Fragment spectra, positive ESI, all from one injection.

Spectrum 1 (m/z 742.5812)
large [above 33% of base peak] | 276.268 [C19H34N+]
medium [8-33%] | 259.242 [C19H31+] 277.271 286.273 [C17H36NO2+] 294.277 [C19H36NO+] 382.329 [C23H44NO3+] 544.506 [C36H66NO2+] 562.515 [C36H68NO3+]
small [below 8%] | 247.242 262.251 [C18H32N+] 287.278 290.286 352.319 [C22H42NO2+] 383.333 [C27H43O+] 545.510 546.527 [C36H68NO2+] 563.519 724.567 [C42H78NO8+]
Lipid HexCer 36:2;O3 (C42H79NO9, [M+H]+); chains and positions are not fixed. Confidence 0.95. Observed at 543 s.

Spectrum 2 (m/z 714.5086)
large [above 33% of base peak] | 573.491 [C37H65O4+] 574.492 575.501 [C37H67O4+]
medium [8-33%] | 149.134 195.103 237.073 239.093 263.240 294.135 [C15H20NO5+] 424.273 576.507
small [below 8%] | 123.116 [C9H15+] 175.076 240.097 283.284 313.272 [C19H37O3+] 337.278 350.207 [C16H33NO5P+]
PE 34:3, C39H72NO8P, [M+H]+; phosphatidylethanolamine by its class-specific fragments. Observed at 556 s.

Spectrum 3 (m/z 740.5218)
large [above 33% of base peak] | 599.505 [C39H67O4+] 600.513
medium [8-33%] | 244.130 [C8H23NO5P+] 263.239 306.135 [C16H20NO5+] 308.154 572.390 601.523 684.520
small [below 8%] | 216.137 [C14H18NO+] 306.276 [C20H36NO+] 307.148 [C24H19+] 309.155 337.275 [C21H37O3+] 363.170 [C20H28O4P+] 419.235 599.449 737.496
Fragments are those of a phosphatidylethanolamine. Mass fits PE 36:4, C41H74NO8P, as [M+H]+. Only the total of carbons and double bonds is known. Observed at 567 s.

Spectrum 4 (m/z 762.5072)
large [above 33% of base peak] | 164.007 [C2H8NNaO4P+] 599.503 621.488 762.501 [precursor]
medium [8-33%] | 120.966 184.072 244.138 263.237 [C18H31O+] 334.127 439.218 575.488 600.503 601.516 622.488 [C35H70NNaO4P+] 623.486 639.491 719.456 [C39H69NaO8P+] 759.542
The ion is C41H74NNaO8P+. Likely class: Glycerophospholipids. Confidence 0.95. Observed at 607 s.

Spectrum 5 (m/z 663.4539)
large [above 33% of base peak] | 439.204 [C26H32O4P+] 495.266 [C30H40O4P+] 551.329 [C34H48O4P+]
medium [8-33%] | 383.139 [C22H24O4P+] 440.204 496.270 552.333 607.390 [C38H56O4P+] 608.397
small [below 8%] | 307.114 327.075 [C18H16O4P+] 363.170 384.141 409.280 441.208 497.271 553.336 663.451 [precursor]
Level 2: Tris(2,4-di-tert-butylphenyl)phosphate | C42H63O4P | [M+H]+ | CC(C)(C)c1ccc(OP(=O)(Oc2ccc(C(C)(C)C)cc2C(C)(C)C)Oc2ccc(C(C)(C)C)cc2C(C)(C)C)c(C(C)(C)C)c1. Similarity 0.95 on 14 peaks. Observed at 621 s.

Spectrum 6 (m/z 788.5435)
large [above 33% of base peak] | 124.088 125.085 575.502 [C37H67O4+] 576.506 [C33H71NO4P+]
medium [8-33%] | 495.264 551.335 [C27H52O9P+] 607.390 [C31H60O9P+] 608.385 663.456 [C35H68O9P+] 664.464
small [below 8%] | 123.090 130.161 214.047 [C5H13NO6P+] 313.282 496.274 552.332 [C26H51NO9P+] 784.457 785.505
The ion is C42H79NO10P+. Likely class: Glycerophospholipids. Confidence 0.92. Observed at 621 s.

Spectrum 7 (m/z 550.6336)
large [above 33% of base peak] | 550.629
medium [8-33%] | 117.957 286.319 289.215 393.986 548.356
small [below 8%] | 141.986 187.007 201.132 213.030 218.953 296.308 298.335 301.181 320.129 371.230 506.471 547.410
Unassigned. Observed at 633 s.

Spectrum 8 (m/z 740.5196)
large [above 33% of base peak] | 599.502 [C39H67O4+]
medium [8-33%] | 97.105 149.132 [C11H17+] 166.013 [C7H4NO4+] 175.155 263.239 265.988 281.067 306.278 [C20H36NO+] 337.274 [C21H37O3+] 341.080 368.399 391.271 391.303 435.307 [C26H43O5+] 600.502 601.505 615.497 [C39H67O5+]
Lipid: PE 36:4 (C41H74NO8P, [M+H]+). Observed at 634 s.

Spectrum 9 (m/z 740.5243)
large [above 33% of base peak] | 263.237 [C18H31O+] 599.504 [C39H67O4+]
medium [8-33%] | 95.086 [C7H11+] 123.114 124.118 164.006 175.147 [C13H19+] 200.994 [C7H6O5P+] 217.151 263.272 [C19H35+] 264.243 352.253 391.285 [C24H39O4+] 439.077 600.505 606.543 [C38H72NO4+] 686.447 687.120
Level 3: PE 36:4 | C41H74NO8P | [M+H]+. Observed at 635 s.

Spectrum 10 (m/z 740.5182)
large [above 33% of base peak] | 599.500 [C39H67O4+]
medium [8-33%] | 111.084 121.101 [C9H13+] 135.139 137.130 169.071 179.104 245.231 249.179 263.234 [C18H31O+] 391.285 [C24H39O4+] 392.293 435.282 485.037 537.425 [C29H62O6P+] 600.513 [C35H71NO4P+] 601.525 737.452
[M+H]+ of PE 36:4, C41H74NO8P (rule-based lipid annotation). Observed at 636 s.

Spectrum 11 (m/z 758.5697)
large [above 33% of base peak] | 164.009 184.072 [C5H15NO4P+] 621.497 [C38H70O4P+]
medium [8-33%] | 120.969 [C2H2O4P+] 149.131 [C11H17+] 223.068 229.028 275.312 280.161 301.095 461.000 494.371 599.516 [C36H72O4P+] 606.467 639.488 [C41H68O3P+] 719.479 733.980 756.474
PC 34:2, C42H80NO8P, [M+H]+; phosphatidylcholine by its class-specific fragments. Only the total of carbons and double bonds is known. Observed at 640 s.

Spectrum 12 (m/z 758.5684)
large [above 33% of base peak] | 184.072 [C5H15NO4P+] 650.473 [C34H69NO8P+]
medium [8-33%] | 128.031 163.984 184.963 185.076 306.141 327.129 403.300 [C29H39O+] 446.906 599.489 621.476 690.631 691.615 719.465 755.514 755.608 756.978
Level 3: PC 34:2 | C42H80NO8P | [M+H]+. Only the total of carbons and double bonds is known. Observed at 645 s.

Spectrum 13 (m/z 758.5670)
large [above 33% of base peak] | 184.072 [C5H15NO4P+]
medium [8-33%] | 164.010 [C4H7NO4P+] 621.480 [C34H70O7P+] 650.452 756.494
small [below 8%] | 120.969 [C2H2O4P+] 187.075 [C12H11O2+] 208.988 314.177 447.292 571.476 599.504 [C39H67O4+] 690.209 691.630 719.469 735.811 755.451 756.057
Level 3: PC 34:2 | C42H80NO8P | [M+H]+. Observed at 653 s.

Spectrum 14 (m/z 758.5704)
large [above 33% of base peak] | 184.073 [C5H15NO4P+]
medium [8-33%] | 120.967 164.008 325.198 [C18H29O5+] 621.488 690.631 719.462 755.831 756.496
small [below 8%] | 123.086 133.099 186.085 297.284 300.195 329.244 599.513 [C36H72O4P+] 637.018 758.574 [precursor]
Fragments are those of a phosphatidylcholine. Mass fits PC 34:2, C42H80NO8P, as [M+H]+. Only the total of carbons and double bonds is known. Observed at 654 s.

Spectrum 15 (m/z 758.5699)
large [above 33% of base peak] | 184.074 [C5H15NO4P+]
medium [8-33%] | 123.084 164.005 222.157 259.179 599.501 [C39H67O4+] 621.484 706.494 719.469 757.000
small [below 8%] | 217.087 [C13H13O3+] 439.144 575.410 [C31H60O7P+] 648.986 733.484 755.490 755.979 756.529
PC 34:2, C42H80NO8P, [M+H]+; phosphatidylcholine by its class-specific fragments. Observed at 654 s.

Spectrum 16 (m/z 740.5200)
large [above 33% of base peak] | 599.496 600.500
medium [8-33%] | 133.100 [C10H13+] 164.007 201.165 263.245 265.257 319.244 [C24H31+] 337.248 [C17H38O4P+] 337.285 [C18H42O3P+] 339.277 425.306 461.225 575.516 601.541 678.692 705.576 737.517
Lipid: PE 36:4 (C41H74NO8P, [M+H]+). Sum composition; the individual chains are not resolved. Observed at 661 s.

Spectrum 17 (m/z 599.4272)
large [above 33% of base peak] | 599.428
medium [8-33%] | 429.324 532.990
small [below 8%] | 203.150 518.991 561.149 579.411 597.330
No annotation. Observed at 665 s.

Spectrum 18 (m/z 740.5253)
large [above 33% of base peak] | 599.506 [C39H67O4+] 738.521
medium [8-33%] | 167.973 174.013 175.047 211.061 [C10H11O5+] 217.034 259.090 263.243 320.218 461.197 597.488 599.454 600.499 [C38H66NO4+] 603.898 607.506 720.175 737.632
Level 3: PE 36:4 | C41H74NO8P | [M+H]+. Only the total of carbons and double bonds is known. Observed at 670 s.

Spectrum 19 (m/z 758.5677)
large [above 33% of base peak] | 184.073 [C5H15NO4P+]
medium [8-33%] | 621.487 756.605
small [below 8%] | 185.077 221.191 241.065 244.187 279.972 425.010 495.021 503.421 [C29H60O4P+] 531.177 621.420 647.459 [C35H68O8P+] 691.503 [C41H72O6P+] 715.465 719.479 758.574 [precursor]
phosphatidylcholine; PC 34:2; C42H80NO8P; [M+H]+. Only the total of carbons and double bonds is known. Observed at 685 s.

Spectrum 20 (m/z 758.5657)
large [above 33% of base peak] | 184.076 [C12H10NO+]
medium [8-33%] | 621.487 714.468
small [below 8%] | 185.991 226.955 323.205 469.241 519.018 531.171 599.502 [C39H67O4+] 677.016 686.424 688.489 [C37H71NO8P+] 689.622 695.060 719.469 756.496 756.995
Lipid PC 34:2 (C42H80NO8P, [M+H]+); chains and positions are not fixed. Confidence 1.00. Observed at 693 s.

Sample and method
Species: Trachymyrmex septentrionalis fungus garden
Instrument: maXis
Preparation in this study: Fungus garden extracted with DCM:MeOH 2:1; UPLC on Kinetex 1.7 um C18 column (50x2.1 mm) with maXis Q-TOF (Bruker) ESI MS/MS.
Material: fungus garden
Method: C18 UHPLC, maXis Q-TOF ESI
Extract: DCM:MeOH 2:1
Study: 20180213 NSF FGA metadata MassIVE
